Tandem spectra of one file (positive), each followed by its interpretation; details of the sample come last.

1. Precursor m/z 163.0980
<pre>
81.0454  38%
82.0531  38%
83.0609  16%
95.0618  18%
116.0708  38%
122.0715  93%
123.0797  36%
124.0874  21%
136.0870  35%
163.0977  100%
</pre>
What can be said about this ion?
Composition C8H11N4+; not identified further. Confidence 1.00. RT 415 s.
Peak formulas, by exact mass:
m/z 81.0454 C4H5N2+ (C4H6N2 lost)
m/z 83.0609 C4H7N2+ (C4H4N2 lost)
m/z 95.0618 C5H7N2+ (C3H4N2 lost)
m/z 122.0715 C6H8N3+ (C2H3N lost)
m/z 123.0797 C6H9N3+•
m/z 124.0874 C6H10N3+ (C2HN lost)
m/z 136.0870 C7H10N3+ (HCN lost)
m/z 163.0977 C8H11N4+ precursor

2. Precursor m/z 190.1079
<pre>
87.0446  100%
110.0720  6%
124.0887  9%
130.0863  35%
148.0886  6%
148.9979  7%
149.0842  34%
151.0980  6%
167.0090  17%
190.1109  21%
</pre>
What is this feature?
Composition C8H16NO4+; not identified further. Confidence 0.91. RT 415 s.
Peak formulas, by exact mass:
m/z 87.0446 C4H7O2+
m/z 130.0863 C6H12NO2+ (C2H4O2 lost)
m/z 151.0980 C6H15O4+ (C2HN lost)

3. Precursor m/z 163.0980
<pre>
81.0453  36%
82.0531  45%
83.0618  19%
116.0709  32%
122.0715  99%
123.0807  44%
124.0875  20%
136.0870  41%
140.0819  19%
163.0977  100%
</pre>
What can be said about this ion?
Composition C8H11N4+; not identified further. Confidence 1.00. RT 403 s.
Peak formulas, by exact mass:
m/z 81.0453 C4H5N2+ (C4H6N2 lost)
m/z 122.0715 C6H8N3+ (C2H3N lost)
m/z 124.0875 C6H10N3+ (C2HN lost)
m/z 136.0870 C7H10N3+ (HCN lost)
m/z 163.0977 C8H11N4+ precursor

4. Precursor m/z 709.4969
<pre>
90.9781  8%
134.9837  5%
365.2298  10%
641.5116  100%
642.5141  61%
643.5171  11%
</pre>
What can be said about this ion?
Unassigned. RT 428 s.

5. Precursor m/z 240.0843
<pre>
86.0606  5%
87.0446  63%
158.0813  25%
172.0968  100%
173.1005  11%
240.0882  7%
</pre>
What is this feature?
Likely formula C9H15NO5 ([M+Na]+, ion C9H15NNaO5+). Class: Carboxylic acids and derivatives. Another ion of the same compound would help confirm this. Confidence 0.92. RT 419 s.
Peak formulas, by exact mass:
m/z 86.0606 C4H8NO+
m/z 87.0446 C4H7O2+
m/z 158.0813 C7H12NO3+ (C2H3NaO2 lost)
m/z 172.0968 C8H14NO3+ (CHNaO2 lost)
m/z 240.0882 C9H15NNaO5+ precursor

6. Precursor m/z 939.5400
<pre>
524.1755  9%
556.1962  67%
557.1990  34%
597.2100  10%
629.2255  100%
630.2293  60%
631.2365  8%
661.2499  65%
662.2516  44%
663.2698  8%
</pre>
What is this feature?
No annotation. RT 421 s.

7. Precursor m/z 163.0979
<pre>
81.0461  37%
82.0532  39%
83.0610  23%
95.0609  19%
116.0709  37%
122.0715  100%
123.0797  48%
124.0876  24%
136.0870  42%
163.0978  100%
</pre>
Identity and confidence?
Composition C8H11N4+; not identified further. Confidence 1.00. RT 422 s.
Peak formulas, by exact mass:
m/z 83.0610 C4H7N2+ (C4H4N2 lost)
m/z 95.0609 C5H7N2+ (C3H4N2 lost)
m/z 122.0715 C6H8N3+ (C2H3N lost)
m/z 123.0797 C6H9N3+•
m/z 124.0876 C6H10N3+ (C2HN lost)
m/z 136.0870 C7H10N3+ (HCN lost)
m/z 163.0978 C8H11N4+ precursor

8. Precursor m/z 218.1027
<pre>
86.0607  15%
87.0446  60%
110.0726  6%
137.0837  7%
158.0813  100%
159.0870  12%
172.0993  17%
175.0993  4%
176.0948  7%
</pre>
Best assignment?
Likely formula C9H15NO5 ([M+H]+, ion C9H16NO5+). Class: Carboxylic acids and derivatives. Confidence 0.98. RT 423 s.
Peak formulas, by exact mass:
m/z 86.0607 C4H8NO+
m/z 87.0446 C4H7O2+
m/z 158.0813 C7H12NO3+ (C2H4O2 lost)

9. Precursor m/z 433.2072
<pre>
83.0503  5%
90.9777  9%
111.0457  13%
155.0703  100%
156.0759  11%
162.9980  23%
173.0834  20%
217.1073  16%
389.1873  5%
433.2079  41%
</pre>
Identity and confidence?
Composition C20H33O10+; not identified further. Another ion of the same compound would help confirm this. Confidence 0.95. RT 419 s.
Peak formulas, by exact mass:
m/z 83.0503 C5H7O+
m/z 155.0703 C8H11O3+
m/z 217.1073 C10H17O5+
m/z 433.2079 C20H33O10+ precursor

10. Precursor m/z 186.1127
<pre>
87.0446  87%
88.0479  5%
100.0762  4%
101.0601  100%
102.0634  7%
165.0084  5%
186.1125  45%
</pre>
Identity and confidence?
Composition C9H16NO3+; not identified further. Confidence 0.99. RT 432 s.
Peak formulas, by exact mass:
m/z 87.0446 C4H7O2+ (C5H9NO lost)
m/z 100.0762 C5H10NO+ (C4H6O2 lost)
m/z 101.0601 C5H9O2+ (C4H7NO lost)
m/z 186.1125 C9H16NO3+ precursor

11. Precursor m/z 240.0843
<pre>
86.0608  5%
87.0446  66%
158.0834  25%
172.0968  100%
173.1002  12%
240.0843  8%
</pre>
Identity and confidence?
Likely formula C9H15NO5 ([M+Na]+, ion C9H15NNaO5+). Another ion of the same compound would help confirm this. Confidence 0.92. RT 400 s.
Peak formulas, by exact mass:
m/z 86.0608 C4H8NO+
m/z 87.0446 C4H7O2+
m/z 172.0968 C8H14NO3+ (CHNaO2 lost)
m/z 240.0843 C9H15NNaO5+ precursor

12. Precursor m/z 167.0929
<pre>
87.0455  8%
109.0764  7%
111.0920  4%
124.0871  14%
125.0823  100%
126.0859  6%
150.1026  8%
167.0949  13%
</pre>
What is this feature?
Likely formula C7H10N4O ([M+H]+, ion C7H11N4O+). Confidence 0.95. RT 424 s.
Peak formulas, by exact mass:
m/z 109.0764 C6H9N2+ (CH2N2O lost)
m/z 111.0920 C6H11N2+ (CN2O lost)
m/z 124.0871 C6H10N3+ (HNCO lost)
m/z 125.0823 C5H9N4+ (C2H2O lost)
m/z 167.0949 C7H11N4O+ precursor
Candidates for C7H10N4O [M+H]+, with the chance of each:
CC(=O)Nc1nc(C)nc(C)n1 (in silico) 6%
CC(=O)Nc1nnc(C)c(C)n1 (in silico) 5%
N-[6-(methylamino)pyrimidin-4-yl]acetamide, CNc1cc(NC(C)=O)ncn1 4%
none of these 85%

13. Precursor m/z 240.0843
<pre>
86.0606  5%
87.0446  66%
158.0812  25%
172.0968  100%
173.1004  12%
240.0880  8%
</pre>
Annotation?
Likely formula C9H15NO5 ([M+Na]+, ion C9H15NNaO5+). Another ion of the same compound would help confirm this. Confidence 0.92. RT 431 s.
Peak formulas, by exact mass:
m/z 86.0606 C4H8NO+
m/z 87.0446 C4H7O2+
m/z 158.0812 C7H12NO3+ (C2H3NaO2 lost)
m/z 172.0968 C8H14NO3+ (CHNaO2 lost)
m/z 240.0880 C9H15NNaO5+ precursor

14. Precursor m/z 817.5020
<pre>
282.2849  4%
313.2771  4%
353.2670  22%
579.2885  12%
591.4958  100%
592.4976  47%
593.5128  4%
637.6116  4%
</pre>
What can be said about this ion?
Not annotated. RT 427 s.

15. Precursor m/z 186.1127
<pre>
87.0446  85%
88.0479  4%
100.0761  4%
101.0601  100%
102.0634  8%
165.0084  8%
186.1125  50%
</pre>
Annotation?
Composition C9H16NO3+; not identified further. Confidence 0.99. RT 426 s.
Peak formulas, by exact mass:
m/z 87.0446 C4H7O2+ (C5H9NO lost)
m/z 100.0761 C5H10NO+ (C4H6O2 lost)
m/z 101.0601 C5H9O2+ (C4H7NO lost)
m/z 186.1125 C9H16NO3+ precursor

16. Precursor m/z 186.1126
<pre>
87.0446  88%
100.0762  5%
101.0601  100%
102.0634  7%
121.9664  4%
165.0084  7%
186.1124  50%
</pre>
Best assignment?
Composition C9H16NO3+; not identified further. Confidence 0.99. RT 413 s.
Peak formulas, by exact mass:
m/z 87.0446 C4H7O2+ (C5H9NO lost)
m/z 100.0762 C5H10NO+ (C4H6O2 lost)
m/z 101.0601 C5H9O2+ (C4H7NO lost)
m/z 186.1124 C9H16NO3+ precursor

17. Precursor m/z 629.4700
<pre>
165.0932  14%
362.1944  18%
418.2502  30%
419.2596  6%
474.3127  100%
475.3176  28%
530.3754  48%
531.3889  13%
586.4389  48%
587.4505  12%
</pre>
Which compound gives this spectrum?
Unknown. RT 430 s.

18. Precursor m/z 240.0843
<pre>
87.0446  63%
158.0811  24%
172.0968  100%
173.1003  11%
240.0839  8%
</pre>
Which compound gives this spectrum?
Likely formula C9H15NO5 ([M+Na]+, ion C9H15NNaO5+). Another ion of the same compound would help confirm this. Confidence 0.92. RT 413 s.
Peak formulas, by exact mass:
m/z 87.0446 C4H7O2+
m/z 158.0811 C7H12NO3+ (C2H3NaO2 lost)
m/z 172.0968 C8H14NO3+ (CHNaO2 lost)
m/z 240.0839 C9H15NNaO5+ precursor

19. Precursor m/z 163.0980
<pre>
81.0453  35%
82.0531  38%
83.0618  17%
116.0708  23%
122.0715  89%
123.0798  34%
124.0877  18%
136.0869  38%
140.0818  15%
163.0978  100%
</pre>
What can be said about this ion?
Composition C8H11N4+; not identified further. Confidence 1.00. RT 428 s.
Peak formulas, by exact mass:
m/z 81.0453 C4H5N2+ (C4H6N2 lost)
m/z 83.0618 C4H7N2+ (C4H4N2 lost)
m/z 122.0715 C6H8N3+ (C2H3N lost)
m/z 123.0798 C6H9N3+•
m/z 124.0877 C6H10N3+ (C2HN lost)
m/z 136.0869 C7H10N3+ (HCN lost)
m/z 163.0978 C8H11N4+ precursor

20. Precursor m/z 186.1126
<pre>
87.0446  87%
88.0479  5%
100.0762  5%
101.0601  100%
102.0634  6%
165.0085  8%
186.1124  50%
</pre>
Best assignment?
Composition C9H16NO3+; not identified further. Confidence 0.99. RT 407 s.
Peak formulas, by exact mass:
m/z 87.0446 C4H7O2+ (C5H9NO lost)
m/z 100.0762 C5H10NO+ (C4H6O2 lost)
m/z 101.0601 C5H9O2+ (C4H7NO lost)
m/z 186.1124 C9H16NO3+ precursor

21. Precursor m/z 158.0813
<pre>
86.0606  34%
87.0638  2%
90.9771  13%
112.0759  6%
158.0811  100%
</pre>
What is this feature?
Composition C7H12NO3+; not identified further. Confidence 1.00. RT 426 s.
Peak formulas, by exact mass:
m/z 86.0606 C4H8NO+ (C3H4O2 lost)
m/z 112.0759 C6H10NO+ (CH2O2 lost)
m/z 158.0811 C7H12NO3+ precursor

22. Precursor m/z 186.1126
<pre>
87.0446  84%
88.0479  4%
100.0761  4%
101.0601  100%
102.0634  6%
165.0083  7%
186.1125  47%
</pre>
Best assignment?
Composition C9H16NO3+; not identified further. Confidence 0.99. RT 419 s.
Peak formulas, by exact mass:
m/z 87.0446 C4H7O2+ (C5H9NO lost)
m/z 100.0761 C5H10NO+ (C4H6O2 lost)
m/z 101.0601 C5H9O2+ (C4H7NO lost)
m/z 186.1125 C9H16NO3+ precursor

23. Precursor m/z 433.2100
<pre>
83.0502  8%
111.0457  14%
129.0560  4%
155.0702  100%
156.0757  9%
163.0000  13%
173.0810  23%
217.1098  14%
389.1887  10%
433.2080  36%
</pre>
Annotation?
Not annotated. RT 407 s.

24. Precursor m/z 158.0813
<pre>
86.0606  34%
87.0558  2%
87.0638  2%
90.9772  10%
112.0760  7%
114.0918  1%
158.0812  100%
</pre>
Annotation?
Composition C7H12NO3+; not identified further. Confidence 1.00. RT 414 s.
Peak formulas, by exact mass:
m/z 86.0606 C4H8NO+ (C3H4O2 lost)
m/z 112.0760 C6H10NO+ (CH2O2 lost)
m/z 114.0918 C6H12NO+ (CO2 lost)
m/z 158.0812 C7H12NO3+ precursor

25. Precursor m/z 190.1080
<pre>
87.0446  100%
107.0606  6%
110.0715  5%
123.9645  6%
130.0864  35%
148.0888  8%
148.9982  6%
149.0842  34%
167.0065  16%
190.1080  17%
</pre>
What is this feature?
Composition C8H16NO4+; not identified further. Confidence 0.91. RT 397 s.
Peak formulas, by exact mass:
m/z 87.0446 C4H7O2+
m/z 130.0864 C6H12NO2+ (C2H4O2 lost)
m/z 190.1080 C8H16NO4+ precursor

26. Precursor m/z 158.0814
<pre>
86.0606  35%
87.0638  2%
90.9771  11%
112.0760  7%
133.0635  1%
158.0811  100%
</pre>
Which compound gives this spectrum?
Composition C7H12NO3+; not identified further. Confidence 1.00. RT 420 s.
Peak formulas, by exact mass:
m/z 86.0606 C4H8NO+ (C3H4O2 lost)
m/z 112.0760 C6H10NO+ (CH2O2 lost)
m/z 158.0811 C7H12NO3+ precursor

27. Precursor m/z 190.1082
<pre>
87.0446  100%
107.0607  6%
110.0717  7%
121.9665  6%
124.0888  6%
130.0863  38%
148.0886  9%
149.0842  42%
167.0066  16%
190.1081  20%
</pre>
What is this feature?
Composition C8H16NO4+; not identified further. Confidence 0.91. RT 409 s.
Peak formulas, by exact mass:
m/z 87.0446 C4H7O2+
m/z 130.0863 C6H12NO2+ (C2H4O2 lost)
m/z 190.1081 C8H16NO4+ precursor

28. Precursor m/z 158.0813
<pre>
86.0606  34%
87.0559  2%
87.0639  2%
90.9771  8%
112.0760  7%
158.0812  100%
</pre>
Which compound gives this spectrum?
Composition C7H12NO3+; not identified further. Confidence 1.00. RT 402 s.
Peak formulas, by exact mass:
m/z 86.0606 C4H8NO+ (C3H4O2 lost)
m/z 112.0760 C6H10NO+ (CH2O2 lost)
m/z 158.0812 C7H12NO3+ precursor

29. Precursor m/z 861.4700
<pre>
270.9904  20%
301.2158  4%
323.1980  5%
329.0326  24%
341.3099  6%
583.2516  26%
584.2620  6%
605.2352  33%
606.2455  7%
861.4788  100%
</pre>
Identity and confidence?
No confident match or formula. RT 415 s.

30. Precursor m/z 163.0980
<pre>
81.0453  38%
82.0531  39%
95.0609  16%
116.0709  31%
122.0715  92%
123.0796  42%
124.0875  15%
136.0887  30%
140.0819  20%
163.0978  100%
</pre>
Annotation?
Composition C8H11N4+; not identified further. Confidence 1.00. RT 409 s.
Peak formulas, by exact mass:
m/z 81.0453 C4H5N2+ (C4H6N2 lost)
m/z 95.0609 C5H7N2+ (C3H4N2 lost)
m/z 122.0715 C6H8N3+ (C2H3N lost)
m/z 123.0796 C6H9N3+•
m/z 124.0875 C6H10N3+ (C2HN lost)
m/z 163.0978 C8H11N4+ precursor

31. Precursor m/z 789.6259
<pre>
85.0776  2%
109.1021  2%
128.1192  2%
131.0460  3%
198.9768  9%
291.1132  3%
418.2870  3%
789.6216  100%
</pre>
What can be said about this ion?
Unassigned. RT 402 s.

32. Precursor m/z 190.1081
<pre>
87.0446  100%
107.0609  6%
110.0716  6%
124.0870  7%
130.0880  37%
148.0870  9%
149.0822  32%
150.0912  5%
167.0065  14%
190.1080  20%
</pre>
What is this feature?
Composition C8H16NO4+; not identified further. Confidence 0.91. RT 427 s.
Peak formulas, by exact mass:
m/z 87.0446 C4H7O2+
m/z 149.0822 C6H13O4+ (C2H3N lost)
m/z 190.1080 C8H16NO4+ precursor

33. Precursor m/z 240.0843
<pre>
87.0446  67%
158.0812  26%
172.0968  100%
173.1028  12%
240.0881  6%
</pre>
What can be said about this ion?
Likely formula C9H15NO5 ([M+Na]+, ion C9H15NNaO5+). Another ion of the same compound would help confirm this. Confidence 0.92. RT 425 s.
Peak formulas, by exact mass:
m/z 87.0446 C4H7O2+
m/z 158.0812 C7H12NO3+ (C2H3NaO2 lost)
m/z 172.0968 C8H14NO3+ (CHNaO2 lost)
m/z 240.0881 C9H15NNaO5+ precursor

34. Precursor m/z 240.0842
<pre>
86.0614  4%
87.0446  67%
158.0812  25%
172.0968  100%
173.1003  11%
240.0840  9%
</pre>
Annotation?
Likely formula C9H15NO5 ([M+Na]+, ion C9H15NNaO5+). Class: Carboxylic acids and derivatives. Another ion of the same compound would help confirm this. Confidence 0.92. RT 407 s.
Peak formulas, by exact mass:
m/z 86.0614 C4H8NO+
m/z 87.0446 C4H7O2+
m/z 158.0812 C7H12NO3+ (C2H3NaO2 lost)
m/z 172.0968 C8H14NO3+ (CHNaO2 lost)
m/z 240.0840 C9H15NNaO5+ precursor

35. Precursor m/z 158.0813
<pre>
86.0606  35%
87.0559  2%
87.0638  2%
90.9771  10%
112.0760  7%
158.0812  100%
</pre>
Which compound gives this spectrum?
Composition C7H12NO3+; not identified further. Confidence 1.00. RT 408 s.
Peak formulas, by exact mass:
m/z 86.0606 C4H8NO+ (C3H4O2 lost)
m/z 112.0760 C6H10NO+ (CH2O2 lost)
m/z 158.0812 C7H12NO3+ precursor

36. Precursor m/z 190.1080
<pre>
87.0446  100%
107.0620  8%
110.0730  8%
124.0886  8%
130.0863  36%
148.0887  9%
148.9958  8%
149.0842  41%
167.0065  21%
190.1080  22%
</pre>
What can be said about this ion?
Composition C8H16NO4+; not identified further. Confidence 0.91. RT 403 s.
Peak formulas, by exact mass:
m/z 87.0446 C4H7O2+
m/z 130.0863 C6H12NO2+ (C2H4O2 lost)
m/z 190.1080 C8H16NO4+ precursor

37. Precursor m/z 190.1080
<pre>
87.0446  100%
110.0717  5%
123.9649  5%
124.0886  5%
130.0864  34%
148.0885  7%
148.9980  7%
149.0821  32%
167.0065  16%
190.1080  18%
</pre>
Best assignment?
Composition C8H16NO4+; not identified further. Confidence 0.91. RT 421 s.
Peak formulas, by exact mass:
m/z 87.0446 C4H7O2+
m/z 130.0864 C6H12NO2+ (C2H4O2 lost)
m/z 149.0821 C6H13O4+ (C2H3N lost)
m/z 190.1080 C8H16NO4+ precursor

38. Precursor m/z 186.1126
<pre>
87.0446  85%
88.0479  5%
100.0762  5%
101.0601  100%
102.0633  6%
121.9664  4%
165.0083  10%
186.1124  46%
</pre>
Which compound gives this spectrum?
Composition C9H16NO3+; not identified further. Confidence 0.99. RT 401 s.
Peak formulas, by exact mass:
m/z 87.0446 C4H7O2+ (C5H9NO lost)
m/z 100.0762 C5H10NO+ (C4H6O2 lost)
m/z 101.0601 C5H9O2+ (C4H7NO lost)
m/z 186.1124 C9H16NO3+ precursor

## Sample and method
Organism: Zea mays
Mass spectrometer: Q-Exactive
Sample metadata: health: healthy; method: Q-Exactive LC-MS/MS
Data set: 3D-Maize I
